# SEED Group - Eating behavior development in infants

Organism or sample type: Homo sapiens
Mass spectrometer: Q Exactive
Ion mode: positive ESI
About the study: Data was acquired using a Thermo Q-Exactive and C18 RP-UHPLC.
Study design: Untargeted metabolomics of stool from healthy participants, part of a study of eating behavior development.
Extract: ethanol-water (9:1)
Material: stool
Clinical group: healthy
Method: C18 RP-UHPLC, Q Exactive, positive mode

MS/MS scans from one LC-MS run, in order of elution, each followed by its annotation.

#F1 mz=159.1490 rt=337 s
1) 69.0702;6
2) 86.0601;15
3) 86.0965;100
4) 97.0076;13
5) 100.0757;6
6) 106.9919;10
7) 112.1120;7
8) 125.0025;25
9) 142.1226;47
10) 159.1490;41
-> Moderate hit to C3:0 Cadaverine, C(CCCCN)NC(=O)CC; C8H18N2O as [M+H]+. The formula is firmer than the structure. Could also be putrescine-C4:0 (CCCC(=O)NCCCCN).
Peak assignments: 69.0702 = C5H9+ (loss of C3H10N2O); 86.0601 = C4H8NO+ (loss of C4H11N); 86.0965 = C5H12N+ (loss of C3H7NO); 142.1226 = C8H16NO+ (loss of NH3); 159.1490 = precursor

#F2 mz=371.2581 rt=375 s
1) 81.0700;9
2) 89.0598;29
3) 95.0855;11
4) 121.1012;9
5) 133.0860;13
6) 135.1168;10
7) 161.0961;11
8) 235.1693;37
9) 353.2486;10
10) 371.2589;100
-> Ion formula C24H35O3+; adduct and structure open. Class: Steroids and steroid derivatives. May be an in-source fragment. Confidence 0.94.
Peak assignments: 81.0700 = C6H9+; 95.0855 = C7H11+; 121.1012 = C9H13+; 135.1168 = C10H15+; 161.0961 = C11H13O+; 235.1693 = C15H23O2+ (loss of C9H12O); 353.2486 = C24H33O2+ (loss of H2O); 371.2589 = precursor

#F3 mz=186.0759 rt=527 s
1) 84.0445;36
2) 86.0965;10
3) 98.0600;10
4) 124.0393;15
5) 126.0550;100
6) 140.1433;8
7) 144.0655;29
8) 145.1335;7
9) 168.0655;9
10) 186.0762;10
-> Ion formula C8H12NO4+; adduct and structure open. Confidence 1.00.
Peak assignments: 84.0445 = C4H6NO+ (loss of C4H6O3); 86.0965 = C5H12N+ (loss of C3O4); 98.0600 = C5H8NO+ (loss of C3H4O3); 124.0393 = C6H6NO2+ (loss of C2H6O2); 126.0550 = C6H8NO2+ (loss of C2H4O2); 144.0655 = C6H10NO3+ (loss of C2H2O); 168.0655 = C8H10NO3+ (loss of H2O); 186.0762 = precursor
Possible structures (probability): CC(=O)NC1C2OCC(O2)C(O)C1O as [M+H-H2O]+ (0.06); N-acetylglucosamine, CC(=O)NC1C(O)OC(CO)C(O)C1O as [M+H-2H2O]+ (0.05); CC(=O)NC1=CC(O)C(CO)OC1O as [M+H-H2O]+ (0.03); other (0.86)

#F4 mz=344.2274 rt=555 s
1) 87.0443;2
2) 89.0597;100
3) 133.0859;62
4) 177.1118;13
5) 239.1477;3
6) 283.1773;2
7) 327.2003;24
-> heptaethylene glycol, OCCOCCOCCOCCOCCOCCOCCO; C14H30O8, [M+NH4]+. No standard was run. Class: Organooxygen compounds. Confidence 0.96.
Peak assignments: 89.0597 = C4H9O2+ (*CCOCCO); 177.1118 = C8H17O4+ (*CCOCCOCCOCCO); 327.2003 = C14H31O8+ (loss of NH3)
Possible structures for C14H30O8 [M+NH4]+ (probability): heptaethylene glycol, OCCOCCOCCOCCOCCOCCOCCO (0.96); other (0.04)
